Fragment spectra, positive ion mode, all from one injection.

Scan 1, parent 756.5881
strong (>30%): 337.274 [C21H37O3+] 756.589 [C43H83NO7P+ precursor]
medium (5-30%): 420.324 [C22H47NO4P+] 615.568
weak (<5%): 184.074 322.347 335.332 [C23H43O+] 460.282 [C23H43NO6P+] 494.360 738.576
-> C43H83NO7P+; most likely C43H82NO7P as [M+H]+. No structure assigned. Class: Glycerophospholipids. It comes off at 7.9 min.

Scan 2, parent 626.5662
strong (>30%): 327.288 [C20H39O3+] 339.289 [C21H39O3+] 591.533 [C38H71O4+ (loss of H2O + NH3)] 626.571 [C38H76NO5+ precursor]
medium (5-30%): 313.273 [C19H37O3+] 353.306 [C22H41O3+] 609.555
weak (<5%): 296.294 325.273 341.307
-> C38H76NO5+; most likely C38H72O5 as [M+NH4]+. No structure assigned. Class: Glycerolipids. It comes off at 8.3 min.

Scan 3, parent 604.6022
strong (>30%): 264.269 [C18H34N+] 604.601 [C40H78NO2+ precursor]
medium (5-30%): 252.268 [C17H34N+] 282.279 [C18H36NO+] 586.590 [C40H76NO+ (loss of H2O)]
weak (<5%): 217.018 250.256 340.357 411.046 574.592 [C39H76NO+ (loss of CH2O)]
-> Ion formula C40H78NO2+; adduct and structure open. Class: Sphingolipids. It comes off at 8.5 min.

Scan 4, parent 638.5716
strong (>30%): 339.290 [C21H39O3+] 603.532 [C39H71O4+ (loss of H2O + NH3)]
medium (5-30%): 621.544 [C39H73O5+ (loss of NH3)] 638.569 [C39H76NO5+ precursor]
weak (<5%): 121.102 135.117 247.243 265.254 [C18H33O+] 338.210 601.604
-> diacylglycerol; DG 18:1_18:1; C39H72O5; [M+NH4]+. Double-bond positions are not determined. It comes off at 8.1 min.

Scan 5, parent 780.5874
strong (>30%): 780.585 [C45H83NO7P+ precursor]
medium (5-30%): 361.275 [C23H37O3+] 420.323 [C22H47NO4P+] 639.567
weak (<5%): 184.074 [C5H15NO4P+] 203.181 [C15H23+] 335.332 [C23H43O+] 389.303 [C25H41O3+] 484.283 [C25H43NO6P+] 721.484
-> Precursor ion composition C45H83NO7P+; no structure assigned. It comes off at 7.9 min.

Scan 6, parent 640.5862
strong (>30%): 339.289 [C21H39O3+] 341.305 [C21H41O3+] 605.547
medium (5-30%): 623.558 [C39H75O5+ (loss of NH3)] 640.584 [C39H78NO5+ precursor]
weak (<5%): 265.253 267.270 313.272 367.322 603.614
-> Level 3: DG 18:0_18:1 | C39H74O5 | [M+NH4]+. It comes off at 8.5 min.

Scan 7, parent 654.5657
strong (>30%): 381.300 [C23H41O4+] 383.317 [C23H43O4+] 549.486 [C35H65O4+] 636.623
medium (5-30%): 264.269 [C18H34N+] 282.277 300.289 [C18H38NO2+] 355.281 409.331 [C25H45O4+] 619.570
-> Lipid: TG 36:1 (C39H72O6, [M+NH4]+). Sum composition; the individual chains are not resolved. It comes off at 8.5 min.

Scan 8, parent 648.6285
strong (>30%): 264.269 [C18H34N+] 630.616 [C42H80NO2+ (loss of H2O)]
medium (5-30%): 252.268 [C17H34N+] 282.280 [C18H36NO+] 600.605 [C41H78NO+ (loss of CH4O2)] 612.606 [C42H78NO+ (loss of 2 H2O)] 648.626 [C42H82NO3+ precursor]
weak (<5%): 628.601
-> Lipid: Cer 18:1;O2/24:1 (C42H81NO3, [M+H]+). Double-bond positions are not determined. It comes off at 8.5 min.

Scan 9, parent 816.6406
strong (>30%): 184.074 [C5H15NO4P+] 195.036
medium (5-30%): 185.077 758.568 [C42H81NO8P+ (loss of C4H10)]
weak (<5%): 116.967 604.598 798.696 814.100
-> Lipid: PC 38:1 (C46H90NO8P, [M+H]+). It comes off at 8.6 min.

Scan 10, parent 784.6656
strong (>30%): 604.601 [C40H78NO2+] 766.654 [C46H88NO7+ (loss of H2O)] 784.656
medium (5-30%): 184.074 264.269 [C18H34N+] 586.589 622.609
weak (<5%): 282.280 574.592 588.608
-> C46H90NO8+; most likely C46H89NO8 as [M+H]+. No structure assigned. Class: Sphingolipids. It comes off at 8.0 min.

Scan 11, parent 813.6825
strong (>30%): 184.074 [C5H15NO4P+] 813.678 [C47H94N2O6P+ precursor]
medium (5-30%): 125.001 [C2H6O4P+] 795.674 [C47H92N2O5P+ (loss of H2O)] 811.074
weak (<5%): 86.098 184.851 184.964 185.069 185.170
-> Level 3: SM 42:2;O2 | C47H93N2O6P | [M+H]+. Only the total of carbons and double bonds is known. It comes off at 7.8 min.

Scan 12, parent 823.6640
strong (>30%): 823.663 [C46H93N2NaO6P+ precursor]
medium (5-30%): 640.599 764.591 [C43H84NNaO6P+ (loss of C3H9N)]
weak (<5%): 821.025
-> [M+Na]+ of SM 41:1;O2, C46H93N2O6P. It comes off at 8.1 min.

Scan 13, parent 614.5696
strong (>30%): 313.274 [C19H37O3+] 341.305 [C21H41O3+] 579.534 [C37H71O4+ (loss of H2O + NH3)]
medium (5-30%): 614.571 [C37H76NO5+ precursor]
weak (<5%): 239.236 327.291 597.547 [C37H73O5+ (loss of NH3)]
-> Lipid: DG 16:0_18:0 (C37H72O5, [M+NH4]+). The spectrum gives chain length, not branching or attachment site. It comes off at 8.5 min.

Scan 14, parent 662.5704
strong (>30%): 339.291 [C21H39O3+] 363.289 [C23H39O3+] 627.532 645.539 662.570 [C41H76NO5+ precursor]
medium (5-30%): 289.255 [C20H33O+] 337.273 [C21H37O3+] 365.304 [C23H41O3+] 550.628
weak (<5%): 271.244 [C20H31+]
-> Head-group and chain ions give diacylglycerol: DG 18:1_20:3, C41H72O5, [M+NH4]+. Double-bond positions are not determined. It comes off at 7.9 min.

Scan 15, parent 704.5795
strong (>30%): 704.580 [C43H78NO6+ precursor]
medium (5-30%): 184.074 [C9H12O4+•] 405.299 [C25H41O4+] 409.329
weak (<5%): 407.318 [C25H43O4+] 411.348 [C25H47O4+] 571.473 [C37H63O4+] 599.493 [C38H65NO4+•] 619.546 687.560 [C43H75O6+ (loss of NH3)]
-> Precursor ion composition C43H78NO6+; no structure assigned. It comes off at 8.4 min.

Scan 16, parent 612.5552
strong (>30%): 313.274 [C19H37O3+] 339.289 [C21H39O3+] 577.516
medium (5-30%): 595.529 [C37H71O5+ (loss of NH3)] 612.553 [C37H74NO5+ precursor]
weak (<5%): 239.238 247.243 257.249 265.254 [C18H33O+] 575.669
-> Head-group and chain ions give diacylglycerol: DG 16:0_18:1, C37H70O5, [M+NH4]+. It comes off at 8.0 min.

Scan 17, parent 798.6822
strong (>30%): 618.617 [C41H80NO2+] 780.670 [C47H90NO7+ (loss of H2O)] 798.675 [C47H92NO8+ precursor]
medium (5-30%): 264.270 [C18H34N+] 600.606 [C41H78NO+] 636.628 [C41H82NO3+]
weak (<5%): 250.252 282.278 411.047 602.618
-> C47H92NO8+ fits the precursor and fragments; [M+H]+ of C47H91NO8. Structure not assigned. It comes off at 8.2 min.

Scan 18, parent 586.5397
strong (>30%): 313.274 [C19H37O3+] 551.502 [C35H67O4+ (loss of H2O + NH3)]
medium (5-30%): 569.511 586.539 [C35H72NO5+ precursor]
weak (<5%): 239.237 257.248 285.242 341.304
-> Head-group and chain ions give diacylglycerol: DG 16:0_16:0, C35H68O5, [M+NH4]+. It comes off at 8.0 min.

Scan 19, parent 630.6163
strong (>30%): 264.269 [C18H34N+] 630.616
medium (5-30%): 282.279 [C18H36NO+] 612.605
weak (<5%): 252.267 262.256 265.275 600.600 628.568 628.612
-> Formula only (level 4): ion C42H80NO2+; adduct uncertain. It comes off at 8.6 min.

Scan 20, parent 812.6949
strong (>30%): 632.633 [C42H82NO2+] 794.686 [C48H92NO7+ (loss of H2O)]
medium (5-30%): 184.073 264.269 [C18H34N+] 614.620 650.641
weak (<5%): 282.280 602.629 616.636 671.629
-> C48H94NO8+; most likely C48H93NO8 as [M+H]+. No structure assigned. Class: Sphingolipids. It comes off at 8.5 min.

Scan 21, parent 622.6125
strong (>30%): 264.268 [C18H34N+] 604.599
medium (5-30%): 252.268 [C17H34N+] 282.279 [C18H36NO+] 574.590 [C39H76NO+ (loss of CH4O2)] 586.591 [C40H76NO+ (loss of 2 H2O)] 622.612 [C40H80NO3+ precursor]
weak (<5%): 236.237 250.253 [C17H32N+] 340.356
-> Fragments are those of a ceramide. Mass fits Cer 18:1;O2/22:0, C40H79NO3, as [M+H]+. Double-bond positions are not determined. It comes off at 8.5 min.

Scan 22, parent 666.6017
strong (>30%): 339.290 [C21H39O3+] 367.320 [C23H43O3+] 631.563 666.609 [C41H80NO5+ precursor]
medium (5-30%): 648.617 649.578 [C41H77O5+ (loss of NH3)]
weak (<5%): 341.304 [C21H41O3+] 365.300 369.355 648.648
-> Lipid: DG 18:1_20:1 (C41H76O5, [M+NH4]+). It comes off at 8.6 min.

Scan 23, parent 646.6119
strong (>30%): 262.254 [C18H32N+] 628.604 [C42H78NO2+ (loss of H2O)]
medium (5-30%): 264.268 [C18H34N+] 610.592 [C42H76NO+ (loss of 2 H2O)] 646.611 [C42H80NO3+ precursor]
weak (<5%): 250.254 252.270 280.264 [C18H34NO+] 282.280 598.589
-> Ion formula C42H80NO3+; adduct and structure open. Class: Sphingolipids. It comes off at 8.2 min.

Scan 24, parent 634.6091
strong (>30%): 262.252 [C18H32N+] 616.603 [C41H78NO2+ (loss of H2O)]
medium (5-30%): 280.264 [C18H34NO+] 598.589 634.613 [C41H80NO3+ precursor]
weak (<5%): 248.235 250.255 264.269 354.376 586.594
-> C41H80NO3+; most likely C41H79NO3 as [M+H]+. No structure assigned. It comes off at 8.5 min.

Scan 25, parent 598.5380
strong (>30%): 339.287 563.505 [C36H67O4+ (loss of H2O + NH3)]
medium (5-30%): 299.260 [C18H35O3+] 311.258 [C19H35O3+] 313.276 [C19H37O3+] 325.275 [C20H37O3+] 327.290 [C20H39O3+] 581.530 598.547 [C36H72NO5+ precursor]
weak (<5%): 268.264
-> [M+NH4]+ of DG 33:1, C36H68O5 (rule-based lipid annotation). Only the total of carbons and double bonds is known. It comes off at 7.7 min.

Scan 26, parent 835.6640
strong (>30%): 835.663 [C47H93N2NaO6P+ precursor]
medium (5-30%): 652.598 776.592 [C44H84NNaO6P+ (loss of C3H9N)]
weak (<5%): 832.980
-> [M+Na]+ of SM 42:2;O2, C47H93N2O6P. It comes off at 7.8 min.

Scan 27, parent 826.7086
strong (>30%): 646.648 [C43H84NO2+] 808.700 [C49H94NO7+ (loss of H2O)]
medium (5-30%): 195.036 264.269 [C18H34N+] 628.635 664.665 [C43H86NO3+]
weak (<5%): 184.073 278.285 282.282 630.652
-> C49H96NO8+; most likely C49H95NO8 as [M+H]+. No structure assigned. Class: Sphingolipids. It comes off at 8.6 min.

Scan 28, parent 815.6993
strong (>30%): 184.074 [C5H15NO4P+] 815.695 [C47H96N2O6P+ precursor]
medium (5-30%): 797.688 [C47H94N2O5P+ (loss of H2O)] 813.083
weak (<5%): 86.098 125.000 [C2H6O4P+] 184.963 185.169 614.623 738.617
-> Fragments are those of a sphingomyelin. Mass fits SM 42:1;O2, C47H95N2O6P, as [M+H]+. Only the total of carbons and double bonds is known. It comes off at 8.3 min.

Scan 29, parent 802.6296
strong (>30%): 802.638 [C45H89NO8P+ precursor]
medium (5-30%): 184.074 [C5H15NO4P+] 640.624 [C40H82NO4+]
weak (<5%): 185.075 186.077 604.614 622.616 [C40H80NO3+] 744.595 [C42H83NO7P+ (loss of C3H6O)] 759.522 784.667
-> Fragments are those of a phosphatidylcholine. Mass fits PC 37:1, C45H88NO8P, as [M+H]+. Sum composition; the individual chains are not resolved. It comes off at 7.7 min.

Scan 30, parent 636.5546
strong (>30%): 337.275 [C21H37O3+] 339.290 [C21H39O3+] 601.518 [C39H69O4+ (loss of H2O + NH3)] 636.553 [C39H74NO5+ precursor]
medium (5-30%): 619.529 [C39H71O5+ (loss of NH3)]
weak (<5%): 245.227 263.238 [C18H31O+] 265.253 527.480 599.597
-> Level 3: DG 18:1_18:2 | C39H70O5 | [M+NH4]+. It comes off at 7.7 min.

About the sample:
Sample origin: Homo sapiens
Study design: Plasma from patients with treatment-resistant depression undergoing electroconvulsive therapy was profiled by untargeted LC-MS. Samples were taken before the first ECT treatment and about 3 weeks later, before the tenth treatment, to look for biomarkers of treatment response.
Sample: treatment: electroconvulsive therapy; time: about 3 weeks, before tenth ECT; material: blood plasma; method: QTOF positive mode; clinical group: treatment-resistant depression
Project: Metabolomics Workbench ST000775 - GNPS - Michigan Biomarkers for Refractory Depression (Bluebird) metabolomics pilot study
Keywords: Metabolomics Workbench, ST000775, MS analysis
Repository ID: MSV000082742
